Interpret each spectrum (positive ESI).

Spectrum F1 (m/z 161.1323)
Tall, over 40%:
161.1324 [C12H17+ precursor]
Medium, 10 to 40%:
133.1011 [C10H13+ loss of C2H4], 119.9569, 119.0855 [C9H11+ loss of C3H6], 117.0699 [C9H9+ loss of C3H8], 105.0698 [C8H9+ loss of C4H8], 91.0542 [C7H7+ loss of C5H10], 81.0700 [C6H9+ loss of C6H8], 79.0543 [C6H7+ loss of C6H10]
Short, up to 10%:
137.9675, 129.9787, 111.9684, 107.0853 [C8H11+ loss of C4H6], 103.8724, 95.0854 [C7H11+ loss of C5H6], 93.0698 [C7H9+ loss of C5H8], 88.9521, 78.9307, 70.9420, 67.0545 [C5H7+ loss of C7H10]
Call: Composition C12H17+; not identified further. It comes off at 451 s.
Ranked candidates for C12H18O [M+H-H2O]+: CC1(C)C2CC=C(C3(O)CC3)C1C2 (5%); 2-ethenyl-6-ethylidenebicyclo[2.2.2]octan-2-ol, C=CC1(O)CC2CCC1C(=CC)C2 (5%); other (90%)

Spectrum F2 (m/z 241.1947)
Tall, over 40%:
241.1950 [C18H25+ precursor]
Medium, 10 to 40%:
199.1483 [C15H19+ loss of C3H6], 185.1323 [C14H17+ loss of C4H8], 173.1322 [C13H17+ loss of C5H8], 171.1169 [C13H15+ loss of C5H10], 157.1010 [C12H13+ loss of C6H12], 143.0858 [C11H11+ loss of C7H14], 129.0696 [C10H9+ loss of C8H16], 117.0699 [C9H9+ loss of C9H16]
Short, up to 10%:
236.8786, 231.9003, 208.8832, 174.1369, 172.1208, 161.1325 [C12H17+ loss of C6H8], 159.1169 [C12H15+ loss of C6H10], 147.1163 [C11H15+ loss of C7H10], 131.0855 [C10H11+ loss of C8H14], 121.1012 [C9H13+ loss of C9H12], 105.0696 [C8H9+ loss of C10H16], 83.0859 [C6H11+ loss of C12H14], 81.0701 [C6H9+ loss of C12H16], 79.0542 [C6H7+ loss of C12H18], 71.0858 [C5H11+ loss of C13H14], 71.0494, 69.0702 [C5H9+ loss of C13H16], 67.0546 [C5H7+ loss of C13H18], 57.0703 [C4H9+ loss of C14H16]
Call: Composition C18H25+; not identified further. It comes off at 453 s.

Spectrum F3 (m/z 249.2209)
Tall, over 40%:
249.2210 [C17H29O+ precursor], 151.1118 [C10H15O+ loss of C7H14]
Medium, 10 to 40%:
165.1270 [C11H17O+ loss of C6H12], 133.1012 [C10H13+ loss of C7H16O], 123.1166 [C9H15+ loss of C8H14O], 109.1010 [C8H13+ loss of C9H16O], 107.0856 [C8H11+ loss of C9H18O], 97.1008 [C7H13+ loss of C10H16O], 95.0855 [C7H11+ loss of C10H18O], 95.0491 [C6H7O+ loss of C11H22], 93.0700 [C7H9+ loss of C10H20O], 83.0492 [C5H7O+ loss of C12H22], 81.0700 [C6H9+ loss of C11H20O], 81.0336 [C5H5O+ loss of C12H24], 79.0543 [C6H7+ loss of C11H22O], 69.0702 [C5H9+ loss of C12H20O], 67.0546 [C5H7+ loss of C12H22O], 55.0547 [C4H7+ loss of C13H22O]
Short, up to 10%:
231.2109 [C17H27+ loss of H2O], 179.1430 [C12H19O+ loss of C5H10], 177.1639 [C13H21+ loss of C4H8O], 175.1483 [C13H19+ loss of C4H10O], 161.1320 [C12H17+ loss of C5H12O], 149.1324 [C11H17+ loss of C6H12O], 147.1163 [C11H15+ loss of C6H14O], 135.1164 [C10H15+ loss of C7H14O], 123.0801 [C8H11O+ loss of C9H18], 121.1012 [C9H13+ loss of C8H16O], 119.0855 [C9H11+ loss of C8H18O], 109.0645 [C7H9O+ loss of C10H20], 105.0697 [C8H9+ loss of C9H20O], 91.0541 [C7H7+ loss of C10H22O], 83.0855 [C6H11+ loss of C11H18O], 71.0857 [C5H11+ loss of C12H18O], 57.0703 [C4H9+ loss of C13H20O], 55.0182 [C3H3O+ loss of C14H26]
Call: Composition C17H29O+; not identified further. It comes off at 453 s.

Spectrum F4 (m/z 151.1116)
Tall, over 40%:
151.1117 [C10H15O+ precursor], 81.0337 [C5H5O+ loss of C5H10]
Medium, 10 to 40%:
146.9743, 95.0492 [C6H7O+ loss of C4H8], 69.0702 [C5H9+ loss of C5H6O], 67.0546 [C5H7+ loss of C5H8O], 53.0391 [C4H5+ loss of C6H10O]
Short, up to 10%:
134.0710, 110.0710, 109.1013 [C8H13+ loss of C2H2O], 105.0699 [C8H9+ loss of C2H6O], 97.0093, 95.0855 [C7H11+ loss of C3H4O], 93.0700 [C7H9+ loss of C3H6O], 88.0043, 83.0492 [C5H7O+ loss of C5H8], 81.0701 [C6H9+ loss of C4H6O]
Call: Composition C10H15O+; not identified further. It comes off at 453 s.

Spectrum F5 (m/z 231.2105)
Tall, over 40%:
231.2107 [C17H27+ precursor]
Medium, 10 to 40%:
175.1482 [C13H19+ loss of C4H8], 161.1325 [C12H17+ loss of C5H10], 149.1326 [C11H17+ loss of C6H10], 147.1170 [C11H15+ loss of C6H12], 135.1172 [C10H15+ loss of C7H12], 133.1010 [C10H13+ loss of C7H14], 121.1011 [C9H13+ loss of C8H14], 119.0857 [C9H11+ loss of C8H16], 109.1012 [C8H13+ loss of C9H14], 105.0701 [C8H9+ loss of C9H18], 95.0855 [C7H11+ loss of C10H16], 93.0700 [C7H9+ loss of C10H18], 91.0542 [C7H7+ loss of C10H20], 81.0700 [C6H9+ loss of C11H18], 67.0546 [C5H7+ loss of C12H20]
Short, up to 10%:
210.9204, 192.9117, 189.1638 [C14H21+ loss of C3H6], 163.1480 [C12H19+ loss of C5H8], 137.1322 [C10H17+ loss of C7H10], 123.1169 [C9H15+ loss of C8H12], 107.0854 [C8H11+ loss of C9H16], 84.9598, 83.0855 [C6H11+ loss of C11H16], 79.0544 [C6H7+ loss of C11H20], 71.0858 [C5H11+ loss of C12H16], 69.0701 [C5H9+ loss of C12H18], 57.0702 [C4H9+ loss of C13H18], 55.0547 [C4H7+ loss of C13H20], 51.9260
Call: Composition C17H27+; not identified further. It comes off at 454 s.

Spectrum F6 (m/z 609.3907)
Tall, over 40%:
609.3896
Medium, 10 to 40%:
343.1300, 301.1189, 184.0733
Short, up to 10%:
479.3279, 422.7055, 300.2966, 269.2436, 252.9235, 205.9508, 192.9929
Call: Unassigned. It comes off at 462 s.

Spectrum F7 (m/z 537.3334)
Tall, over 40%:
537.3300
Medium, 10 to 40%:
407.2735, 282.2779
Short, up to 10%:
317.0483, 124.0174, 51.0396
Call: Unknown. It comes off at 463 s.

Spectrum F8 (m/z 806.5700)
Tall, over 40%:
184.0732 [C5H15NO4P+]
Medium, 10 to 40%:
146.9817, 86.0965 [C5H12N+]
Short, up to 10%:
185.0756
Call: [M+H]+ of PC 38:6, C46H80NO8P. It comes off at 465 s.

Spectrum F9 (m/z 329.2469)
Tall, over 40%:
329.2469 [C22H33O2+ precursor]
Medium, 10 to 40%:
175.1481 [C13H19+ loss of C9H14O2], 173.1324 [C13H17+ loss of C9H16O2], 161.1323 [C12H17+ loss of C10H16O2], 147.1167 [C11H15+ loss of C11H18O2], 133.1009 [C10H13+ loss of C12H20O2], 131.0853 [C10H11+ loss of C12H22O2], 121.1009 [C9H13+], 119.0854 [C9H11+], 95.0854 [C7H11+], 93.0697 [C7H9+], 81.0700 [C6H9+]
Short, up to 10%:
311.2364 [C22H31O+ loss of H2O], 293.2258 [C22H29+ loss of 2 H2O], 269.2258 [C20H29+ loss of C2H4O2], 247.1692 [C16H23O2+ loss of C6H10], 215.1790 [C16H23+ loss of C6H10O2], 207.1377 [C13H19O2+ loss of C9H14], 201.1633 [C15H21+ loss of C7H12O2], 193.1217 [C12H17O2+ loss of C10H16], 187.1478 [C14H19+ loss of C8H14O2], 185.1320 [C14H17+ loss of C8H16O2], 163.1480 [C12H19+ loss of C10H14O2], 159.1166 [C12H15+ loss of C10H18O2], 149.1322 [C11H17+ loss of C11H16O2], 145.1011 [C11H13+ loss of C11H20O2], 135.1166 [C10H15+ loss of C12H18O2], 135.0802 [C9H11O+ loss of C13H22O], 123.1165 [C9H15+], 117.0697 [C9H9+], 109.1010 [C8H13+], 107.0854 [C8H11+], 105.0697 [C8H9+], 91.0542 [C7H7+], 79.0543 [C6H7+], 67.0545 [C5H7+]
Call: Composition C22H33O2+; not identified further. Likely class: Fatty Acyls. It comes off at 466 s.

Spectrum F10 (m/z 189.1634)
Tall, over 40%:
189.1636 [C14H21+ precursor], 119.0855 [C9H11+ loss of C5H10], 105.0698 [C8H9+ loss of C6H12], 91.0542 [C7H7+ loss of C7H14]
Medium, 10 to 40%:
133.1013 [C10H13+ loss of C4H8], 107.0852 [C8H11+ loss of C6H10], 79.0544 [C6H7+ loss of C8H14], 67.0545 [C5H7+ loss of C9H14]
Short, up to 10%:
171.1158, 148.0872, 147.1166 [C11H15+ loss of C3H6], 109.1011 [C8H13+ loss of C6H8], 99.0954, 95.0855 [C7H11+ loss of C7H10], 81.0700 [C6H9+ loss of C8H12], 69.0704 [C5H9+ loss of C9H12]
Call: Composition C14H21+; not identified further. It comes off at 467 s.
Ranked candidates for C14H22O [M+H-H2O]+: C=C(C)C1CCC2(C)CCC(O)C=C2C1 (9%); CC1(O)CCC2C=CCC3C(C21)C3(C)C (in silico) (3%); CC1=CC2(C=CC(C)O2)C(C(C)C)CC1 (3%); other (85%)

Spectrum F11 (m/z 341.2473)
Tall, over 40%:
341.2476 [C23H33O2+ precursor], 95.0857 [C7H11+], 81.0700 [C6H9+], 71.0857 [C5H11+], 57.0703 [C4H9+]
Medium, 10 to 40%:
224.9266, 213.7646, 138.1821, 133.1020 [C10H13+], 109.1015 [C8H13+], 85.1013 [C6H13+], 83.0853 [C6H11+], 69.0700 [C5H9+], 67.0546 [C5H7+], 66.0895
Call: Best ion formula, uncertain: C23H33O2+. It comes off at 467 s.

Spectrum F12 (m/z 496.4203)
Tall, over 40%:
283.1746 [C12H27O7+], 133.0858, 89.0597
Medium, 10 to 40%:
177.1120
Short, up to 10%:
195.1224 [C8H19O5+], 184.0730, 104.1069
Call: Ion C26H58NO7+, likely [M+NH4]+ of C26H54O7; structure open. Likely class: Organooxygen compounds. It comes off at 468 s.
Ranked candidates for C26H54O7 [M+NH4]+: 3,6,9,12,15,18-Hexaoxadotriacontan-1-ol, CCCCCCCCCCCCCCOCCOCCOCCOCCOCCOCCO (30%); CCCCCCCCCCCCC(C)OCCOCCOCCOCCOCCOCCO (in silico) (7%); other (63%)

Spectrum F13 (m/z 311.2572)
Tall, over 40%:
279.2313 [C18H31O2+ loss of CH4O], 169.1222 [C10H17O2+ loss of C9H18O], 109.1011 [C8H13+], 95.0854 [C7H11+], 81.0700 [C6H9+], 67.0545 [C5H7+], 57.0703 [C4H9+]
Medium, 10 to 40%:
261.2209 [C18H29O+ loss of CH6O2], 153.1267 [C10H17O+ loss of C9H18O2], 149.1327 [C11H17+ loss of C8H18O3], 137.1324 [C10H17+ loss of C9H18O3], 135.1165 [C10H15+ loss of C9H20O3], 127.1115 [C8H15O+ loss of C11H20O2], 125.0956 [C8H13O+ loss of C11H22O2], 123.1166 [C9H15+ loss of C10H20O3], 121.1010 [C9H13+ loss of C10H22O3], 113.0960 [C7H13O+ loss of C12H22O2], 107.0854 [C8H11+], 97.1010 [C7H13+], 93.0697 [C7H9+], 85.1012 [C6H13+], 83.0857 [C6H11+], 69.0701 [C5H9+], 55.0547 [C4H7+]
Short, up to 10%:
280.2343, 251.2363 [C17H31O+ loss of C2H4O2], 243.2103 [C18H27+ loss of CH8O3], 173.1324, 155.1431 [C10H19O+ loss of C9H16O2], 147.1167 [C11H15+ loss of C8H20O3], 133.1007 [C10H13+ loss of C9H22O3], 119.0856 [C9H11+ loss of C10H24O3], 97.0647 [C6H9O+], 96.0888, 79.0543 [C6H7+], 55.0183 [C3H3O+]
Call: Composition C19H35O3+; not identified further. Likely class: Fatty Acyls. It comes off at 468 s.

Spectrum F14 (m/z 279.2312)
Tall, over 40%:
279.2313 [C18H31O2+ precursor], 109.1011 [C8H13+ loss of C10H18O2], 95.0855 [C7H11+ loss of C11H20O2], 81.0700 [C6H9+ loss of C12H22O2], 67.0545 [C5H7+]
Medium, 10 to 40%:
169.1223 [C10H17O2+ loss of C8H14], 135.1166 [C10H15+ loss of C8H16O2], 127.1116 [C8H15O+ loss of C10H16O], 123.1167 [C9H15+ loss of C9H16O2], 121.1011 [C9H13+ loss of C9H18O2], 107.0855 [C8H11+ loss of C10H20O2], 93.0699 [C7H9+ loss of C11H22O2], 79.0544 [C6H7+], 69.0701 [C5H9+], 57.0703 [C4H9+], 55.0547 [C4H7+]
Short, up to 10%:
261.2210 [C18H29O+ loss of H2O], 173.1330, 159.1171, 149.1325 [C11H17+ loss of C7H14O2], 147.1170 [C11H15+ loss of C7H16O2], 145.1008 [C11H13+ loss of C7H18O2], 137.1321 [C10H17+ loss of C8H14O2], 133.1012 [C10H13+ loss of C8H18O2], 131.0858 [C10H11+ loss of C8H20O2], 125.0958 [C8H13O+ loss of C10H18O], 119.0856 [C9H11+ loss of C9H20O2], 113.0960 [C7H13O+ loss of C11H18O], 97.1012 [C7H13+ loss of C11H18O2], 97.0649 [C6H9O+ loss of C12H22O], 96.0887, 91.0542 [C7H7+ loss of C11H24O2], 85.1013 [C6H13+ loss of C12H18O2], 85.0649 [C5H9O+ loss of C13H22O], 83.0856 [C6H11+ loss of C12H20O2], 55.0183 [C3H3O+]
Call: Composition C18H31O2+; not identified further. It comes off at 469 s.

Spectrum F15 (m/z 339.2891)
Tall, over 40%:
339.2896 [C21H39O3+ precursor], 97.1012 [C7H13+], 95.0853 [C7H11+], 83.0857 [C6H11+], 69.0702 [C5H9+]
Medium, 10 to 40%:
135.1169 [C10H15+], 121.1012 [C9H13+], 109.1012 [C8H13+], 81.0701 [C6H9+], 71.0857 [C5H11+], 67.0544 [C5H7+], 57.0703 [C4H9+], 57.0339 [C3H5O+], 55.0547 [C4H7+]
Short, up to 10%:
265.2518 [C18H33O+ loss of C3H6O2], 247.2426 [C18H31+ loss of C3H8O3], 139.1119 [C9H15O+], 123.1166 [C9H15+], 111.1165 [C8H15+], 107.0854 [C8H11+], 97.0650 [C6H9O+], 93.0698 [C7H9+], 85.1012 [C6H13+], 79.0543 [C6H7+]
Call: Ion C21H39O3+, likely [M+H-H2O]+ of C21H40O4; structure open. Likely class: Glycerolipids. It comes off at 469 s.

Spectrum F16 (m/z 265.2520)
Tall, over 40%:
265.2518 [C18H33O+ precursor], 121.1012 [C9H13+ loss of C9H20O], 95.0854 [C7H11+ loss of C11H22O], 69.0702 [C5H9+ loss of C13H24O]
Medium, 10 to 40%:
247.2415 [C18H31+ loss of H2O], 163.1478 [C12H19+ loss of C6H14O], 149.1325 [C11H17+ loss of C7H16O], 135.1165 [C10H15+ loss of C8H18O], 123.1169 [C9H15+ loss of C9H18O], 111.1170 [C8H15+ loss of C10H18O], 109.1012 [C8H13+ loss of C10H20O], 107.0853 [C8H11+ loss of C10H22O], 97.1012 [C7H13+ loss of C11H20O], 93.0699 [C7H9+ loss of C11H24O], 83.0855 [C6H11+ loss of C12H22O], 81.0700 [C6H9+ loss of C12H24O], 71.0857 [C5H11+ loss of C13H22O], 67.0545 [C5H7+ loss of C13H26O], 57.0703 [C4H9+], 55.0547 [C4H7+]
Short, up to 10%:
120.0637, 111.0804 [C7H11O+ loss of C11H22], 97.0648 [C6H9O+ loss of C12H24], 84.1149, 79.0541 [C6H7+ loss of C12H26O], 69.0228, 55.0523
Call: Composition C18H33O+; not identified further. Likely class: Fatty Acyls. It comes off at 469 s.

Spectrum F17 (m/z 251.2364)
Tall, over 40%:
251.2366 [C17H31O+ precursor], 169.1585 [C11H21O+ loss of C6H10], 95.0856 [C7H11+ loss of C10H20O], 81.0701 [C6H9+ loss of C11H22O], 69.0702 [C5H9+ loss of C12H22O], 67.0547 [C5H7+ loss of C12H24O]
Medium, 10 to 40%:
155.1429 [C10H19O+ loss of C7H12], 135.1167 [C10H15+ loss of C7H16O], 125.0959 [C8H13O+ loss of C9H18], 121.1012 [C9H13+ loss of C8H18O], 109.1012 [C8H13+ loss of C9H18O], 97.1013 [C7H13+ loss of C10H18O], 93.0698 [C7H9+ loss of C10H22O], 83.0857 [C6H11+ loss of C11H20O], 71.0856 [C5H11+ loss of C12H20O], 57.0702 [C4H9+ loss of C13H22O], 57.0339 [C3H5O+ loss of C14H26], 55.0547 [C4H7+ loss of C13H24O], 55.0183 [C3H3O+ loss of C14H28]
Short, up to 10%:
233.2220, 229.8799, 194.9977, 176.2171, 141.1270 [C9H17O+ loss of C8H14], 139.1110 [C9H15O+ loss of C8H16], 127.1117 [C8H15O+ loss of C9H16], 107.0856 [C8H11+ loss of C9H20O], 85.0651 [C5H9O+ loss of C12H22], 83.0490 [C5H7O+ loss of C12H24], 79.0544 [C6H7+ loss of C11H24O], 71.0498 [C4H7O+ loss of C13H24], 59.0497 [C3H7O+ loss of C14H24]
Call: Ion C17H31O+, likely [M+H]+ of C17H30O; structure open. Likely class: Organooxygen compounds. It comes off at 470 s.
Ranked candidates for C17H30O [M+H]+: CCCCCCCCC(=O)C=CC1CCCCC1 (in silico) (11%); other (89%)

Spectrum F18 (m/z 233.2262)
Tall, over 40%:
233.2262 [C17H29+ precursor], 135.1167 [C10H15+ loss of C7H14], 121.1011 [C9H13+ loss of C8H16], 95.0853 [C7H11+ loss of C10H18], 81.0699 [C6H9+ loss of C11H20], 67.0544 [C5H7+ loss of C12H22]
Medium, 10 to 40%:
149.1324 [C11H17+ loss of C6H12], 109.1011 [C8H13+ loss of C9H16], 107.0854 [C8H11+ loss of C9H18], 93.0697 [C7H9+ loss of C10H20], 79.0542 [C6H7+ loss of C11H22]
Short, up to 10%:
191.1793 [C14H23+ loss of C3H6], 160.0299, 151.1481 [C11H19+ loss of C6H10], 137.1324 [C10H17+ loss of C7H12], 123.1169 [C9H15+ loss of C8H14], 69.0702 [C5H9+ loss of C12H20]
Call: Composition C17H29+; not identified further. It comes off at 474 s.

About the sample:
Organism or sample type: Mus musculus
Mass spectrometer: Q Exactive
Study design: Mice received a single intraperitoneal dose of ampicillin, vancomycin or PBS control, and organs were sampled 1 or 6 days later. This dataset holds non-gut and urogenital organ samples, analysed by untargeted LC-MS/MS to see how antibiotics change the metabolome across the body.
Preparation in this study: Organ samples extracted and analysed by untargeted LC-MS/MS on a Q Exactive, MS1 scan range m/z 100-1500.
This injection: material: heart; sex: female
Title: ABX 3D Mouse Plates 22-28
